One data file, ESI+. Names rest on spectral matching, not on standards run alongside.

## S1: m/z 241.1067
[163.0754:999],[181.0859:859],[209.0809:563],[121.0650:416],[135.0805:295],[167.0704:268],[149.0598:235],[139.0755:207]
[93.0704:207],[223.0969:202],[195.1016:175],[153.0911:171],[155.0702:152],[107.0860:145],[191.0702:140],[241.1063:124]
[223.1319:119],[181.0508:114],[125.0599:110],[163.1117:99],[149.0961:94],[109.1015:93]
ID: Composition C12H17O5+; not identified further. It comes off at 3.6 min.

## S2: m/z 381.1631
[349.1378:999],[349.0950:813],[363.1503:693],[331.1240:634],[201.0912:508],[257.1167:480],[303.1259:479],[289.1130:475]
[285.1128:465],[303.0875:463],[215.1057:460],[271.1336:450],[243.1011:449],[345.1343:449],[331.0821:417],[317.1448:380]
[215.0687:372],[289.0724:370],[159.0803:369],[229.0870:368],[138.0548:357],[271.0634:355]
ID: No confident match or formula. It comes off at 3.6 min.

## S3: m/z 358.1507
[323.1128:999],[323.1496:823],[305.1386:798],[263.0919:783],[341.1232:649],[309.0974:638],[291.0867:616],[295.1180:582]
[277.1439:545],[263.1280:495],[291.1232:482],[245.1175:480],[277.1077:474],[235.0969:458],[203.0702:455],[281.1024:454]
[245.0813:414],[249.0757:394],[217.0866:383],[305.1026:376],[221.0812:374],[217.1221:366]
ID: Composition C16H24NO8+; not identified further. It comes off at 3.6 min.

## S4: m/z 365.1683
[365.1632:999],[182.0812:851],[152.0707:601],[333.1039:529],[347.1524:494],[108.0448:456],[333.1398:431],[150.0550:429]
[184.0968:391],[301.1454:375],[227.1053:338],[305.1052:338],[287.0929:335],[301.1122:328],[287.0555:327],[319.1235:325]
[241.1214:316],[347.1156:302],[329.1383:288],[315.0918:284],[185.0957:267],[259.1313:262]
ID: Not annotated. It comes off at 3.5 min.

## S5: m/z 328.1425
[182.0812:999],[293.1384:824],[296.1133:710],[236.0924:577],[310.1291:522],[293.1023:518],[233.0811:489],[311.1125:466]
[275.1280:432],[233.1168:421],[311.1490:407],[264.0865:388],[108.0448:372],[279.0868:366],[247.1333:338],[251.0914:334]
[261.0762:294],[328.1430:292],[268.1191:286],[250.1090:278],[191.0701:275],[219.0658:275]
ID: Unassigned. It comes off at 3.7 min.

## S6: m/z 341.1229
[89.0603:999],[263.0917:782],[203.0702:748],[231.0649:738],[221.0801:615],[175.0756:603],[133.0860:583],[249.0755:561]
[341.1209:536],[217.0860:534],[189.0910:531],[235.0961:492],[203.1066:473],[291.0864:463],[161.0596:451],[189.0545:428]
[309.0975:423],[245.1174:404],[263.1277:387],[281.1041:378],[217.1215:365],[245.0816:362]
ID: Tentative composition C16H21O8+. It comes off at 3.6 min.

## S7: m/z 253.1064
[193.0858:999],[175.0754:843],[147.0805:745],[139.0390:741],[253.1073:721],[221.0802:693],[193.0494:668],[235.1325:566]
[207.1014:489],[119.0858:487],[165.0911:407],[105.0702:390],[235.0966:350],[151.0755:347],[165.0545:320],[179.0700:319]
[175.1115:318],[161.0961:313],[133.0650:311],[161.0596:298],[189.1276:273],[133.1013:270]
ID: Composition C13H17O5+; not identified further. It comes off at 3.6 min.

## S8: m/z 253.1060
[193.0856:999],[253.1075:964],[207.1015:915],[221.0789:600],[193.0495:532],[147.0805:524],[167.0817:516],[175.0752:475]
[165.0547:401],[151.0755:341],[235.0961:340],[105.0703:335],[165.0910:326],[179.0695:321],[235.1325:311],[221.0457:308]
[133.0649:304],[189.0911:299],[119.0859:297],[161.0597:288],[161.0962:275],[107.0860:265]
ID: Composition C13H17O5+; not identified further. It comes off at 3.5 min.

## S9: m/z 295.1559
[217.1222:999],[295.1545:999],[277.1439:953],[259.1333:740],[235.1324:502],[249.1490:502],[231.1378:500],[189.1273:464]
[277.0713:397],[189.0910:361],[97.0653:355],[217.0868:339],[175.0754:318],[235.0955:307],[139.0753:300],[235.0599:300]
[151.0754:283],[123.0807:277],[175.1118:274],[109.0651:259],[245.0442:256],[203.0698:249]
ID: Composition C16H23O5+; not identified further. It comes off at 3.6 min.

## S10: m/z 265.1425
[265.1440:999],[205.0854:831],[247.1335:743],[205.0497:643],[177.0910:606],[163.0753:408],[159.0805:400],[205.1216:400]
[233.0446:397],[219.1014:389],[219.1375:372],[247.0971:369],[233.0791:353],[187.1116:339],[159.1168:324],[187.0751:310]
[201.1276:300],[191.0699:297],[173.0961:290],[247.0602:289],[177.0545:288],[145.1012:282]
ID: Composition C15H21O4+; not identified further. It comes off at 3.7 min.

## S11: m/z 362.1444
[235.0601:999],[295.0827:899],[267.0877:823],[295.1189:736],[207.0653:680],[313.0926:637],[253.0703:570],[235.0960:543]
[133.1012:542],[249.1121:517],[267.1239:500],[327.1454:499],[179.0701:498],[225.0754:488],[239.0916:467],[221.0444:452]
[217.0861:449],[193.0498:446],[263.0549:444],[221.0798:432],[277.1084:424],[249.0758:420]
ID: Ion C15H24NO9+, likely [M+NH4]+ of C15H20O9; structure open. It comes off at 3.7 min.

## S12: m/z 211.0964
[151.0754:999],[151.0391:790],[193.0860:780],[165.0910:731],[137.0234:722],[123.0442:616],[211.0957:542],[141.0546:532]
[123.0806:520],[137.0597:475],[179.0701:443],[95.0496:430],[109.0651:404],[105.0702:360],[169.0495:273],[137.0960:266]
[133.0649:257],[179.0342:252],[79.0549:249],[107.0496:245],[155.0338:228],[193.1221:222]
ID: Composition C11H15O4+; not identified further. It comes off at 3.5 min.

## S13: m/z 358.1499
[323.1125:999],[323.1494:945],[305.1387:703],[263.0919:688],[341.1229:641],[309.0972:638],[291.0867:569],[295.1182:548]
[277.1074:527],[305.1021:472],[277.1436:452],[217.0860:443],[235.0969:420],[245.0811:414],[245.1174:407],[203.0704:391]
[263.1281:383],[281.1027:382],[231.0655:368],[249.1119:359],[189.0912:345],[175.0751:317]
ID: Composition C16H24NO8+; not identified further. It comes off at 3.5 min.

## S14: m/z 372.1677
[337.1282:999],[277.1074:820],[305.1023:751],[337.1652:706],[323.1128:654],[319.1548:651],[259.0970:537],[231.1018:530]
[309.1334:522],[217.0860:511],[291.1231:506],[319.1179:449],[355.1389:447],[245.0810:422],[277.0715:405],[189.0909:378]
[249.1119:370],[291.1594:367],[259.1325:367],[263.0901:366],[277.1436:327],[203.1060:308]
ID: Composition C17H26NO8+; not identified further. It comes off at 3.7 min.

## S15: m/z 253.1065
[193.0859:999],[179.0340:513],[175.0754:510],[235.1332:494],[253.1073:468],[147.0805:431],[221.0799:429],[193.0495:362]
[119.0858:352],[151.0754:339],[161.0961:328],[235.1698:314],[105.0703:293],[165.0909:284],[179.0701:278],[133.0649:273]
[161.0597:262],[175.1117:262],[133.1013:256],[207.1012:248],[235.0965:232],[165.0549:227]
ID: Composition C13H17O5+; not identified further. It comes off at 3.7 min.

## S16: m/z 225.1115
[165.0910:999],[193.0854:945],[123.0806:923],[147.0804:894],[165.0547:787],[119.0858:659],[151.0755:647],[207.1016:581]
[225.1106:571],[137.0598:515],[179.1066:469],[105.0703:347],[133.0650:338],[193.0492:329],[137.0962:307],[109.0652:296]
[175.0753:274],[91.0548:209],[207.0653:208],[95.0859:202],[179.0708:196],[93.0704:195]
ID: No annotation. It comes off at 3.5 min.

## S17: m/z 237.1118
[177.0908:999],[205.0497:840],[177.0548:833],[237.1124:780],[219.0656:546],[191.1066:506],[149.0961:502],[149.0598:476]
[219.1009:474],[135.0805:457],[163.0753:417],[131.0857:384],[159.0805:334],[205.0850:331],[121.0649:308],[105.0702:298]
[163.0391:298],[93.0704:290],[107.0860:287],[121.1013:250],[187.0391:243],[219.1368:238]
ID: Composition C13H17O4+; not identified further. It comes off at 3.7 min.

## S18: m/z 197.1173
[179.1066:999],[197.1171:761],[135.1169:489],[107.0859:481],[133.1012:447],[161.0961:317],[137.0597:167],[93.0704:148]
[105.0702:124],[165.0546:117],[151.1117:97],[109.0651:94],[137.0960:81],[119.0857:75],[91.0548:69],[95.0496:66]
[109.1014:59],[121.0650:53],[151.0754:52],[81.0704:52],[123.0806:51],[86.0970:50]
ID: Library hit: Loliolide; C11H16O3; [M+H]+; CC1(C)CC(O)CC2(C)OC(=O)C=C12. A positional isomer or stereoisomer could give the same spectrum. It comes off at 3.4 min.

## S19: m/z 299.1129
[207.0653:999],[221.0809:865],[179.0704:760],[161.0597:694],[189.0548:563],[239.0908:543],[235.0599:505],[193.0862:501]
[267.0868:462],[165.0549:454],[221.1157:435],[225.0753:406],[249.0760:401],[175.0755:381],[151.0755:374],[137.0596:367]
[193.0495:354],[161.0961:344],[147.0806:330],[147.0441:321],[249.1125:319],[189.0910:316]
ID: Composition C14H19O7+; not identified further. It comes off at 3.7 min.

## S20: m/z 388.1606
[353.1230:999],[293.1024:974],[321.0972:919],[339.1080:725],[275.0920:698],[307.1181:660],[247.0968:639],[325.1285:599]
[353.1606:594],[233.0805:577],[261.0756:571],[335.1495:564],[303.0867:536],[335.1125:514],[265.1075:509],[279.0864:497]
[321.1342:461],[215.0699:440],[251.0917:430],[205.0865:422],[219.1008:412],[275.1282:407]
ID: Ion C17H26NO9+, likely [M+NH4]+ of C17H22O9; structure open. It comes off at 3.6 min.

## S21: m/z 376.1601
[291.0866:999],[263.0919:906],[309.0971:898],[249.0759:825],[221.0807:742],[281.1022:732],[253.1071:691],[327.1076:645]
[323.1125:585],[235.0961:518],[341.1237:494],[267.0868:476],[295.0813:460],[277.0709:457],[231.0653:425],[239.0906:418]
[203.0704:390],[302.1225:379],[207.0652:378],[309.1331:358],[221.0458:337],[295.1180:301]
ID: Ion C16H26NO9+, likely [M+NH4]+ of C16H22O9; structure open. It comes off at 3.8 min.

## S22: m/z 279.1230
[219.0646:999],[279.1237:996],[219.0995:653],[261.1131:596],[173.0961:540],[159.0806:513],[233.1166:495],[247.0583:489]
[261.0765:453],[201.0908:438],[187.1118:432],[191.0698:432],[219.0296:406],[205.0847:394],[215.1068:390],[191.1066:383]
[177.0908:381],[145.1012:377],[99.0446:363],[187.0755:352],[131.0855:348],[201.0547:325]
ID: Composition C15H19O5+; not identified further. It comes off at 3.6 min.

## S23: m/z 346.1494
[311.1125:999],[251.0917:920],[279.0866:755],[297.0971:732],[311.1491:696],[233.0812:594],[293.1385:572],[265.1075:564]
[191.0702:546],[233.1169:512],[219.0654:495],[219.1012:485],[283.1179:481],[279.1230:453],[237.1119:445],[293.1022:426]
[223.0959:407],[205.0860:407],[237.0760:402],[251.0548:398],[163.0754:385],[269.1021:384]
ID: Ion C15H24NO8+, likely [M+NH4]+ of C15H20O8; structure open. It comes off at 3.5 min.

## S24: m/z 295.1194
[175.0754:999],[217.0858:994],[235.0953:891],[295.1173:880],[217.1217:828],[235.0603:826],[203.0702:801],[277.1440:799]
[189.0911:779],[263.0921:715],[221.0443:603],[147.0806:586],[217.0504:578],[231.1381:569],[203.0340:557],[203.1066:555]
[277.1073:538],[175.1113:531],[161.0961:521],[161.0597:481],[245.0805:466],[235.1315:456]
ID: Composition C15H19O6+; not identified further. It comes off at 3.8 min.

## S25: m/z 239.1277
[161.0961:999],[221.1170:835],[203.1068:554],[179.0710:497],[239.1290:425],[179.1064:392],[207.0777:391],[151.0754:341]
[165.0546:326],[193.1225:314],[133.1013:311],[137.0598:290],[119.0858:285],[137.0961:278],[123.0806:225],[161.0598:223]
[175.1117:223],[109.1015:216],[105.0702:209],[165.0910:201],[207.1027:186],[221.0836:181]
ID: Ion C13H19O4+, likely [M+H]+ of C13H18O4; structure open. It comes off at 3.7 min.

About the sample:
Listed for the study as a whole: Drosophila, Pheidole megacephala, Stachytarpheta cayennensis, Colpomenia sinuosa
MS platform: Q Exactive
Preparation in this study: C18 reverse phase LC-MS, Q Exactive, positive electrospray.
This injection: method: C18 reverse phase, positive mode, Q Exactive
Data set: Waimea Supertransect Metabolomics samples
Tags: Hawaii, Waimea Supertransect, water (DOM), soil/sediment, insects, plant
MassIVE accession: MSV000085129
